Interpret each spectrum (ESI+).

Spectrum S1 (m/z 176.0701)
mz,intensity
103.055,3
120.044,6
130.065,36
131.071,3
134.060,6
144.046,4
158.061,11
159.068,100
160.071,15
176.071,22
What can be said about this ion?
Level 3: related to the [M+CH3CN+H]+ ion of 3-ethyl-6-hydroxyphthalide, CCC1OC(=O)c2cc(O)ccc21, with -C2H4O (-44.0262 Da). 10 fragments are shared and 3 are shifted. Ion C10H10NO2+, neutral C8H6O2. The link is tentative. It comes off at 2.7 min.
Peaks:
- 103.055 = C8H7+ loss of C2H3NO2
- 120.044 = C7H6NO+ loss of C3H4O
- 130.065 = C9H8N+ loss of CH2O2
- 134.060 = C8H8NO+ loss of C2H2O
- 158.061 = C10H8NO+ loss of H2O
- 159.068 = C10H9NO+•
- 176.071 = C10H10NO2+ precursor

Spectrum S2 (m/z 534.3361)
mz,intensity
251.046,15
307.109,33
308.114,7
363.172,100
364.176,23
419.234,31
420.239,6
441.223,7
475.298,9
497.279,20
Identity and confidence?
Ion C30H49NO5P+, likely [M+NH4]+ of C30H45O5P; structure open. It comes off at 10.1 min.
Candidates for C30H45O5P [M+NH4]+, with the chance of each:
- CC(=O)OP(=O)(Oc1ccc(C(C)(C)C)cc1C(C)(C)C)Oc1ccc(C(C)(C)C)cc1C(C)(C)C (in silico) (22%)
- other (78%)
Peaks:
- 251.046 = C12H12O4P+
- 307.109 = C16H20O4P+
- 363.172 = C20H28O4P+
- 419.234 = C24H36O4P+
- 475.298 = C28H44O4P+ loss of C2H5NO

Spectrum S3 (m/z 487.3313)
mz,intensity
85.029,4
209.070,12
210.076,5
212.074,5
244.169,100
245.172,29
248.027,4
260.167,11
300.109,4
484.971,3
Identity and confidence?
The ion is C32H43N2O2+. It comes off at 5.4 min.
Peaks:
- 85.029 = C4H5O2+
- 209.070 = C13H9N2O+
- 244.169 = C16H22NO+

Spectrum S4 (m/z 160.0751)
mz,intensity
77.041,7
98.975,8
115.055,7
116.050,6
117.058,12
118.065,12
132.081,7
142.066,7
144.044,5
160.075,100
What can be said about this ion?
Ion C10H10NO+, likely [M+H]+ of C10H9NO; structure open. It comes off at 2.4 min.
Peaks:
- 115.055 = C9H7+ loss of CH3NO
- 116.050 = C8H6N+ loss of C2H4O
- 117.058 = C8H7N+•
- 118.065 = C8H8N+ loss of C2H2O
- 132.081 = C9H10N+ loss of CO
- 142.066 = C10H8N+ loss of H2O
- 144.044 = C9H6NO+ loss of CH4
- 160.075 = C10H10NO+ precursor

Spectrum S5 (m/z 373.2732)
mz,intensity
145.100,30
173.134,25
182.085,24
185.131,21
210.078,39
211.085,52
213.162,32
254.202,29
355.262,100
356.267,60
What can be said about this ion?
The ion is C24H37O3+. Likely class: Steroids and steroid derivatives. It comes off at 5.2 min.
Peaks:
- 145.100 = C11H13+
- 173.134 = C13H17+
- 213.162 = C16H21+
- 254.202 = C19H26+•
- 355.262 = C24H35O2+ loss of H2O

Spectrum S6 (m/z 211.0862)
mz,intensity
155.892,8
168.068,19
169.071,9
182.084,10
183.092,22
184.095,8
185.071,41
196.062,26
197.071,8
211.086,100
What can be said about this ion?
Ion C13H11N2O+, likely [M+H]+ of C13H10N2O; structure open. It comes off at 3.9 min.
Candidates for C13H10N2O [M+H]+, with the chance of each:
- Pyocyanin, C[n+]1c2ccccc2nc2c([O-])cccc21 (33%)
- other (67%)
Peaks:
- 168.068 = C11H8N2+•
- 182.084 = C12H10N2+•
- 183.092 = C12H11N2+ loss of CO
- 185.071 = C11H9N2O+ loss of C2H2
- 196.062 = C12H8N2O+•
- 197.071 = C12H9N2O+ loss of CH2
- 211.086 = C13H11N2O+ precursor

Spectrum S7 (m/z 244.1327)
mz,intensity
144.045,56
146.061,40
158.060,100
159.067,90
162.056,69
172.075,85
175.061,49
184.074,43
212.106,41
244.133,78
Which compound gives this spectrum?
Formula only (level 4): ion C15H18NO2+; adduct uncertain. It comes off at 4.6 min.
Peaks:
- 144.045 = C9H6NO+
- 146.061 = C9H8NO+ loss of C6H10O
- 158.060 = C10H8NO+ loss of C5H10O
- 159.067 = C10H9NO+•
- 162.056 = C9H8NO2+ loss of C6H10
- 172.075 = C11H10NO+ loss of C4H8O
- 175.061 = C10H9NO2+•
- 212.106 = C14H14NO+ loss of CH4O
- 244.133 = C15H18NO2+ precursor

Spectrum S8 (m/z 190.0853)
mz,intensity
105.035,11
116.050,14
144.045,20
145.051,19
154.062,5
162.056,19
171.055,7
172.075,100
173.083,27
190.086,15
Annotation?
Ion C11H12NO2+, likely [M+H]+ of C11H11NO2; structure open. It comes off at 3.1 min.
Peaks:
- 105.035 = C7H5O+ loss of C4H7NO
- 116.050 = C8H6N+ loss of C3H6O2
- 144.045 = C9H6NO+ loss of C2H6O
- 145.051 = C9H7NO+•
- 172.075 = C11H10NO+ loss of H2O
- 173.083 = C11H11NO+•
- 190.086 = C11H12NO2+ precursor

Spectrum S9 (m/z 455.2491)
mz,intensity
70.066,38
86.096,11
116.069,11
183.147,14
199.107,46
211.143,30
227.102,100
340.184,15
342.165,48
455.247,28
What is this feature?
Ion C21H35N4O7+, likely [M+H]+ of C21H34N4O7; structure open. It comes off at 2.4 min.
Candidates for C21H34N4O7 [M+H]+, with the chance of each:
- CCC(C)C(N)C(=O)N1CCCC1C(=O)NC(CCC(=O)O)C(=O)N1CCCC1C(=O)O (in silico) (9%)
- CC(C)CC(N)C(=O)N1CCCC1C(=O)NC(CCC(=O)O)C(=O)N1CCCC1C(=O)O (in silico) (4%)
- other (87%)
Peaks:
- 86.096 = C5H12N+
- 199.107 = C9H15N2O3+
- 211.143 = C11H19N2O2+
- 227.102 = C10H15N2O4+
- 340.184 = C16H26N3O5+
- 342.165 = C15H24N3O6+
- 455.247 = C21H35N4O7+ precursor

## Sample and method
Sample origin: Pseudomonas aeruginosa
Instrument: impact
Preparation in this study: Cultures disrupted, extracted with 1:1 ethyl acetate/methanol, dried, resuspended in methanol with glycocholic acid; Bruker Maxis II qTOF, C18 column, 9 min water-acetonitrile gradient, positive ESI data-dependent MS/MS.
Run details: porcine gastric mucin % w/v: 0.5; strain: PAO1; setting: static 24-well plate, 37 C; time: 72 h; medium: SCFM2 artificial sputum medium
Study: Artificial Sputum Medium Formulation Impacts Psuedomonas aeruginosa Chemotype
